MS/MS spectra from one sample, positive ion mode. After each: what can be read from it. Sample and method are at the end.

{"spectrum": "S1", "pepmass": 383.2586, "charge_state": "1+", "mz": [383.2585, 365.2462, 81.0699, 107.0855, 101.0597, 169.1014, 283.1694, 95.0851, 243.1374, 171.1176, 265.1932, 183.1168, 105.0697, 157.1006, 283.2037, 347.2321, 121.1015, 109.1012, 93.0697, 147.1163, 80.9887, 135.1165], "intensity": [100, 43, 23, 22, 13, 13, 10, 10, 10, 10, 10, 9, 8, 8, 8, 8, 7, 7, 6, 6, 6, 6], "annotation": ["C25H35O3+ precursor", "C25H33O2+ loss of H2O", "C6H9+", "C8H11+", "C5H9O2+", "C13H13+", "C19H23O2+", "C7H11+", "C16H19O2+", "C13H15+", "", "C14H15+", "C8H9+", "C12H13+", "", "", "C9H13+", "C8H13+", "C7H9+", "C11H15+", "", "C10H15+"]}
Call: Best ion formula, uncertain: C25H35O3+. tR 4.7 min.

{"spectrum": "S2", "pepmass": 486.3788, "charge_state": "1+", "mz": [415.3205, 397.3100, 379.2995, 463.2358, 109.1013, 398.3122, 253.1950, 416.3232, 145.1010, 95.0854, 147.1171, 119.0854, 159.1169, 81.0699, 467.3166, 107.0855, 251.1800, 469.2907, 105.0697, 380.3028, 121.1012, 239.1800], "intensity": [100, 93, 78, 18, 17, 14, 13, 13, 12, 12, 12, 11, 11, 10, 7, 7, 6, 6, 5, 5, 5, 5], "annotation": ["C27H43O3+ loss of H9NO3", "C27H41O2+ loss of H11NO4", "", "", "C8H13+", "", "C19H25+", "", "C11H13+", "C7H11+", "C11H15+", "C9H11+", "C12H15+", "C6H9+", "", "C8H11+", "C19H23+", "", "C8H9+", "", "C9H13+", "C18H23+"]}
Call: Ion C27H52NO6+, likely [M+NH4]+ of C27H48O6; structure open. Class: Steroids and steroid derivatives. tR 4.5 min.

{"spectrum": "S3", "pepmass": 355.1874, "charge_state": "1+", "mz": [355.1878, 337.1769, 159.1167, 337.2483, 298.0706, 270.0755, 299.0727, 105.0699, 81.0699, 57.0703, 133.1009, 121.1009, 145.1017, 161.1323, 107.0856, 135.1168, 147.1167, 338.1801, 199.1477, 95.0854, 326.1375, 185.1323], "intensity": [100, 72, 16, 13, 11, 11, 9, 8, 8, 8, 8, 8, 7, 7, 7, 7, 7, 7, 7, 6, 6, 6], "annotation": ["C20H28NaO4+ precursor", "C20H26NaO3+ loss of H2O", "C12H15+", "", "", "", "", "C8H9+", "C6H9+", "C4H9+", "C10H13+", "C9H13+", "C11H13+", "C12H17+", "C8H11+", "C10H15+", "C11H15+", "", "C15H19+", "C7H11+", "", "C14H17+"]}
Call: Ion C20H28NaO4+, likely [M+Na]+ of C20H28O4; structure open. tR 4.6 min.

{"spectrum": "S4", "pepmass": 364.2117, "charge_state": "1+", "mz": [283.1686, 329.1742, 237.1636, 284.1724, 227.1064, 203.1069, 330.1771, 189.0914, 95.0855, 238.1671, 346.1721, 347.1798], "intensity": [100, 37, 29, 11, 9, 4, 4, 3, 3, 2, 2, 2], "annotation": ["C19H23O2+ loss of CH7NO3", "C20H25O4+ loss of H2O + NH3", "C18H21+", "", "", "", "", "", "", "", "", ""]}
Call: Ion C20H30NO5+, likely [M+NH4]+ of C20H26O5; structure open. tR 4.6 min.
Chance of each structure for C20H26O5 [M+NH4]+: CC(C(=O)O)c1ccc2c(c1)C(O)CC1C(C)(C(=O)O)CCCC21C (in silico) 8%; CC(CO)c1ccc2c(c1)C(=O)CC1C(C)(C(=O)O)CCC(O)C21C 5%; not listed 87%

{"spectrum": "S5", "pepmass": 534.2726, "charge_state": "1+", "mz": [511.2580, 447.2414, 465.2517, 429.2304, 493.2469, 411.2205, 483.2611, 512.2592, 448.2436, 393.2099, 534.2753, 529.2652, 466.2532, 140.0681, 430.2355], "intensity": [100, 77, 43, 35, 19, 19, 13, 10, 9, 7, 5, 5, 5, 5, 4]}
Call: No annotation. tR 4.6 min.

{"spectrum": "S6", "pepmass": 363.2526, "charge_state": "1+", "mz": [345.2422, 327.2307, 253.1944, 159.1165, 345.1702, 282.2415, 217.0855, 271.2045, 133.1009, 95.0854, 346.1715, 147.1168, 346.2447, 121.1010, 107.0856, 145.1010, 161.1319, 309.2215, 199.1481, 81.0699, 185.1321, 363.2541], "intensity": [100, 60, 35, 28, 19, 16, 15, 15, 14, 14, 8, 7, 7, 7, 7, 7, 7, 7, 6, 6, 6, 5], "annotation": ["C22H33O3+ loss of H2O", "C22H31O2+ loss of 2 H2O", "C19H25+", "C12H15+", "", "", "", "C19H27O+ loss of C3H8O3", "C10H13+", "C7H11+", "", "C11H15+", "", "C9H13+", "C8H11+", "C11H13+", "C12H17+", "C22H29O+ loss of 3 H2O", "C15H19+", "C6H9+", "C14H17+", "C22H35O4+ precursor"]}
Call: Ion C22H35O4+, likely [M+H]+ of C22H34O4; structure open. tR 4.6 min.
Chance of each structure: Dinorhyocholic acid, CC(C(=O)O)C1CCC2C3C(O)C(O)C4CC(O)CCC4(C)C3CCC12C as [M+H-H2O]+ 12%; CC1C(=O)OC2CC3C4CCC5CC(O)C(O)CC5(C)C4CCC3(C)C21 as [M+H]+ 9%; CC(C(=O)O)C1CCC2C3CCC4CC(O)CCC4(C)C3C(=O)CC12C as [M+H]+ 8%; Dinoravicholic acid, CC(C(=O)O)C1C(O)CC2C3C(O)CC4CC(O)CCC4(C)C3CCC21C as [M+H-H2O]+ 7%; not listed 64%

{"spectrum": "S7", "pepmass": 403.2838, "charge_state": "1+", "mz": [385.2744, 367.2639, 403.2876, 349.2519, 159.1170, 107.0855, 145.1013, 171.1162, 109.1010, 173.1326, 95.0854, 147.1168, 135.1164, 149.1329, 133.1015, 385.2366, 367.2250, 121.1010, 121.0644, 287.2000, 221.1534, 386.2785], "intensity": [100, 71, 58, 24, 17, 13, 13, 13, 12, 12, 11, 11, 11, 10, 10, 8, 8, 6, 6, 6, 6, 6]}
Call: Unknown. tR 4.6 min.

{"spectrum": "S8", "pepmass": 362.1957, "charge_state": "1+", "mz": [345.1700, 217.0859, 345.2407, 327.2313, 253.1944, 159.1167, 299.1629, 346.1729, 157.1010, 271.2046, 121.1013, 161.1324, 107.0854, 81.0701, 147.1167, 133.1011, 93.0697, 109.1014, 131.0853, 105.0701, 83.0854, 145.1009], "intensity": [100, 66, 51, 22, 17, 16, 12, 10, 10, 9, 8, 8, 4, 4, 4, 4, 3, 3, 3, 3, 3, 3], "annotation": ["C20H25O5+ loss of NH3", "C13H13O3+", "", "", "C19H25+", "C12H15+", "C19H23O3+ loss of CH5NO2", "", "C12H13+", "C19H27O+ loss of CHNO4", "C9H13+", "C12H17+", "C8H11+", "", "", "", "", "", "", "", "", ""]}
Call: Ion C20H28NO5+, likely [M+NH4]+ of C20H24O5; structure open. tR 4.6 min.

{"spectrum": "S9", "pepmass": 255.1585, "charge_state": "1+", "mz": [195.1378, 109.1011, 139.0753, 151.1481, 255.1581, 149.1325, 57.0703, 167.1430, 196.1409, 137.0959, 125.0962, 95.0854, 193.1584, 191.1424, 111.0803, 175.1479, 135.0800, 107.0855, 153.0914, 123.1167], "intensity": [100, 21, 13, 12, 10, 10, 9, 9, 6, 6, 5, 5, 4, 4, 3, 3, 3, 3, 3, 2], "annotation": ["C12H19O2+ loss of C2H4O2", "C8H13+", "C8H11O2+", "C11H19+", "C14H23O4+ precursor", "C11H17+", "C4H9+", "C11H19O+ loss of C3H4O3", "", "C9H13O+", "C8H13O+", "C7H11+", "", "", "", "", "", "", "", ""]}
Call: Ion C14H23O4+, likely [M+H]+ of C14H22O4; structure open. tR 4.7 min.

{"spectrum": "S10", "pepmass": 377.2310, "charge_state": "1+", "mz": [377.2313, 359.2226, 341.2097, 323.1998, 165.0913, 341.2470, 119.0853, 107.0852, 95.0850, 147.1169, 125.0964, 133.1009, 79.9522, 127.9073, 121.1434, 81.0700], "intensity": [100, 67, 13, 13, 11, 10, 9, 9, 8, 8, 8, 7, 6, 6, 6, 6], "annotation": ["C22H33O5+ precursor", "C22H31O4+ loss of H2O", "C22H29O3+ loss of 2 H2O", "C22H27O2+ loss of 3 H2O", "C10H13O2+", "", "C9H11+", "C8H11+", "C7H11+", "C11H15+", "C8H13O+", "C10H13+", "", "", "", "C6H9+"]}
Call: Best ion formula, uncertain: C22H33O5+. tR 4.7 min.

{"spectrum": "S11", "pepmass": 331.1895, "charge_state": "1+", "mz": [313.1790, 331.1899, 159.0804, 203.1064, 285.1480, 267.1738, 145.0647, 239.1431, 133.0647, 185.0959, 314.1822, 269.1895, 163.0754, 285.1834, 251.1793, 171.1166, 107.0855, 157.1011, 211.1116, 315.1950, 161.0960, 215.1070], "intensity": [100, 72, 66, 58, 29, 26, 18, 15, 12, 11, 10, 10, 8, 8, 6, 6, 5, 5, 5, 5, 4, 4], "annotation": ["C20H25O3+ loss of H2O", "C20H27O4+ precursor", "C11H11O+", "C13H15O2+", "C18H21O3+ loss of C2H6O", "C19H23O+ loss of CH2O2 + H2O", "C10H9O+", "C17H19O+ loss of C3H8O3", "C9H9O+", "C13H13O+", "", "C19H25O+ loss of CH2O3", "C10H11O2+", "", "C19H23+ loss of CH4O4", "C13H15+", "C8H11+", "C12H13+", "C15H15O+", "", "C11H13O+", ""]}
Call: The ion is C20H27O4+. tR 4.6 min.

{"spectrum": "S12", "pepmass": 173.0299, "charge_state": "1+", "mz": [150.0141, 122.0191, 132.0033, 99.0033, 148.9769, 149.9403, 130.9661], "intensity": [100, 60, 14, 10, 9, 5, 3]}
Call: No annotation. tR 4.7 min.

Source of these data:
Organism: Rattus norvegicus
Mass spectrometer: maXis
Preparation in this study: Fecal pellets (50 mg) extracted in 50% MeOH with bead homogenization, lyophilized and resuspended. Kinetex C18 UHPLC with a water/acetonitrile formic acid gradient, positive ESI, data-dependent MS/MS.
Material: feces
Method: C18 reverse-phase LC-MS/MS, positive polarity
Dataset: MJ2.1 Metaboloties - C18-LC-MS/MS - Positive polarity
Keywords: MJ2.1 metabolites
